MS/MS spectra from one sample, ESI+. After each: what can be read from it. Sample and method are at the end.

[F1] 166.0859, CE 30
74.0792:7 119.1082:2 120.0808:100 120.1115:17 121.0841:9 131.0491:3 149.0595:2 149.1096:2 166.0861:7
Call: Phenylalanine, C9H11NO2, [M+H]+, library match (level 2). SMILES NC(Cc1ccccc1)C(=O)O. RT 399 s.

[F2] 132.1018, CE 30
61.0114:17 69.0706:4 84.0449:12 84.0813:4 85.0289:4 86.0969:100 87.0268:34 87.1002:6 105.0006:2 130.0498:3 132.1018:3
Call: Ion C6H14NO2+, likely [M+H]+ of C6H13NO2; structure open. RT 388 s.
Chance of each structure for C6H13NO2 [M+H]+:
  28% Leucine, CC(C)CC(N)C(=O)O
  13% Isoleucine, CCC(C)C(N)C(=O)O
  3% Norleucine, CCCCC(N)C(=O)O
  56% something else

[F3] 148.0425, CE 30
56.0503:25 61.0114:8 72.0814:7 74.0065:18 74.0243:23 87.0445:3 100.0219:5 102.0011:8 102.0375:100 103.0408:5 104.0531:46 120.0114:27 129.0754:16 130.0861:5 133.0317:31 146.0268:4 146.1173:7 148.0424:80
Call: The ion is C5H10NO2S+. RT 382 s.

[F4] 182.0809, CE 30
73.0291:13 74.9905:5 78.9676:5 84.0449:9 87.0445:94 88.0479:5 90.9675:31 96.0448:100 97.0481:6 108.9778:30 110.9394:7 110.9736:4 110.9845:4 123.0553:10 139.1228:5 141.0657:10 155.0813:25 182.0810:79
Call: The ion is C9H12NO3+. RT 399 s.

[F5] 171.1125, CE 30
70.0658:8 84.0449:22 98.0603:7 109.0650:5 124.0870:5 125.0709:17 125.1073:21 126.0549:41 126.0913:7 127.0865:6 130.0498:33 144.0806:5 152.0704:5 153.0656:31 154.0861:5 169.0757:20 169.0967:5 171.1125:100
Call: The ion is C8H15N2O2+. RT 386 s.

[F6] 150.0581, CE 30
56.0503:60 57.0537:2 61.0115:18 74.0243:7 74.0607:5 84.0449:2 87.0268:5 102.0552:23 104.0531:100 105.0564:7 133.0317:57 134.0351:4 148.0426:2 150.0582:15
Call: [M+H]+ of Methionine (C5H11NO2S); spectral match. CSCCC(N)C(=O)O. RT 397 s.

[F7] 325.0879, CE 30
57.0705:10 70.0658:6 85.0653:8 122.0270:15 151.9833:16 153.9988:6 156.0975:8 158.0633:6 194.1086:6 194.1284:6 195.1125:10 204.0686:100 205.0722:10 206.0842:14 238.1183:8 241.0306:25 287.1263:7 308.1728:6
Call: Ion C11H21N2O5S2+, likely [M+H]+ of C11H20N2O5S2; structure open. RT 385 s.
Chance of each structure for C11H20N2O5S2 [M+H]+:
  22% CCCCC(=O)NC(CSSCC(N)C(=O)O)C(=O)O (in silico)
  78% something else

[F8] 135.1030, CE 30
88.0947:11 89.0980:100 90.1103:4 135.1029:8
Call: No confident match or formula. RT 412 s.

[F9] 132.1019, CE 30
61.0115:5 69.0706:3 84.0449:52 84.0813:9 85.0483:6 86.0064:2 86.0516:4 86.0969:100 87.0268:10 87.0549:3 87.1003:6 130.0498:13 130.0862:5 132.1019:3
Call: Ion C6H14NO2+, likely [M+H]+ of C6H13NO2; structure open. RT 399 s.
Chance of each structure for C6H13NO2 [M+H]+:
  31% Leucine, CC(C)CC(N)C(=O)O
  5% Isoleucine, CCC(C)C(N)C(=O)O
  64% something else

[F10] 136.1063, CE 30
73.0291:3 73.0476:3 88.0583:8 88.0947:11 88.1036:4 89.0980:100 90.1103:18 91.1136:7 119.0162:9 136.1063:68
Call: Not annotated. RT 403 s.

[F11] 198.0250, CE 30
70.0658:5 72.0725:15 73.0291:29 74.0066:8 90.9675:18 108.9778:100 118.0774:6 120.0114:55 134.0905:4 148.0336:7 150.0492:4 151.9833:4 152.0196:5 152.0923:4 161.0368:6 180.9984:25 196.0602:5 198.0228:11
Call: Ion C5H12NO3S2+, likely [M+H]+ of C5H11NO3S2; structure open. RT 409 s.
Chance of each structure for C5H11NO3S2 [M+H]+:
  48% S-(2-Hydroxyethylmercapto)-cysteine, NC(CSSCCO)C(=O)O
  3% CC(O)SSCC(N)C(=O)O (in silico)
  49% something else

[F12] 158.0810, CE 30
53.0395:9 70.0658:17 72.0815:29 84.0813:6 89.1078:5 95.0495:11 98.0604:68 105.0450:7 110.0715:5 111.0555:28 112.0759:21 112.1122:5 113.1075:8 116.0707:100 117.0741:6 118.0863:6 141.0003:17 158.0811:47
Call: Ion C7H12NO3+, likely [M+H]+ of C7H11NO3; structure open. RT 380 s.

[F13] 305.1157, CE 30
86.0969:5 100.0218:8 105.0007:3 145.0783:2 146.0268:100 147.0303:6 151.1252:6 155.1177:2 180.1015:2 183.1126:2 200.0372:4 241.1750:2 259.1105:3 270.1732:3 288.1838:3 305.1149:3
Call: Ion C12H21N2O5S+, likely [M+H]+ of C12H20N2O5S; structure open. RT 383 s.

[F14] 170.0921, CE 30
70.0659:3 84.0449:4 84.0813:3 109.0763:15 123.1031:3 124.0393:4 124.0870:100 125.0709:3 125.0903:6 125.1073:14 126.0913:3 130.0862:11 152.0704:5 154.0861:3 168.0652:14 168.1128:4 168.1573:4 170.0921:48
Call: Ion C7H12N3O2+, likely [M+H]+ of C7H11N3O2; structure open. RT 410 s.
Chance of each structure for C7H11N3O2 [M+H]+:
  25% 1-Methyl-L-histidine, Cn1cnc(CC(N)C(=O)O)c1
  5% N-Methylhistidine, CNC(Cc1cnc[nH]1)C(=O)O
  4% 2-amino-2-(5-ethyl-1H-imidazol-2-yl)acetic acid, CCc1cnc(C(N)C(=O)O)[nH]1
  66% something else

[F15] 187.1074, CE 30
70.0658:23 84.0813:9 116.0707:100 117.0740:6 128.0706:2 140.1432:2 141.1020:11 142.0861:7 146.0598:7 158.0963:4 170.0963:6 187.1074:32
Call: The ion is C8H15N2O3+. Likely class: Carboxylic acids and derivatives. RT 380 s.

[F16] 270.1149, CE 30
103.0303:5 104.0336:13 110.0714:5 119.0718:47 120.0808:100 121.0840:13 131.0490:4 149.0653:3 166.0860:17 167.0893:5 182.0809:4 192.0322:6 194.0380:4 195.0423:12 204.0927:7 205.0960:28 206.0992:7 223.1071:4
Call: Unknown. RT 407 s.

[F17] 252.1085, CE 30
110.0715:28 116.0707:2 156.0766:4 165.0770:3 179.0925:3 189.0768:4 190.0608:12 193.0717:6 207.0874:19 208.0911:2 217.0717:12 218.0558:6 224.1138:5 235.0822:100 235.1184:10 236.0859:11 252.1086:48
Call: The ion is C10H14N5O3+. RT 383 s.

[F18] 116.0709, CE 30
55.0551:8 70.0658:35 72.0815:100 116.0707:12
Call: Ion C5H10NO2+, likely [M+H]+ of C5H9NO2; structure open. RT 412 s.
Chance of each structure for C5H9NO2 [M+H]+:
  31% Proline, O=C(O)C1CCCN1
  5% 2-imino-3-methylbutanoic acid, CC(C)C(=N)C(=O)O
  4% 2-iminopentanoic acid, CCCC(=N)C(=O)O
  60% something else

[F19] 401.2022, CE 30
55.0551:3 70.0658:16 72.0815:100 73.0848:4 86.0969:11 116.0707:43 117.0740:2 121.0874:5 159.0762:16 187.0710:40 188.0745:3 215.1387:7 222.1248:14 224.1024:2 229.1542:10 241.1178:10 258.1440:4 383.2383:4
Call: Ion C17H29N4O7+, likely [M+H]+ of C17H28N4O7; structure open. RT 392 s.

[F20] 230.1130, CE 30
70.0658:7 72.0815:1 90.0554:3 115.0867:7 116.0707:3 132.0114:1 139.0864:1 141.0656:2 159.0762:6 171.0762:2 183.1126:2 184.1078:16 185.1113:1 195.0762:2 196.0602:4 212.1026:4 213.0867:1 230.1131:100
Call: The ion is C9H16N3O4+. RT 398 s.

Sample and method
Organism or sample type: Mus musculus gut microbiota
Acquired on: Thermo Q Exactive Orbitrap
Material: culture medium of fecal microbiota
Method: HILIC positive mode
Dose: 4 g/L
Treatment: 13C-inulin
Time: 24 h
Sample metadata: chromatography: HILIC; SeQuant ZIC-HILIC (150 x 2.1mm, 5um)
Project: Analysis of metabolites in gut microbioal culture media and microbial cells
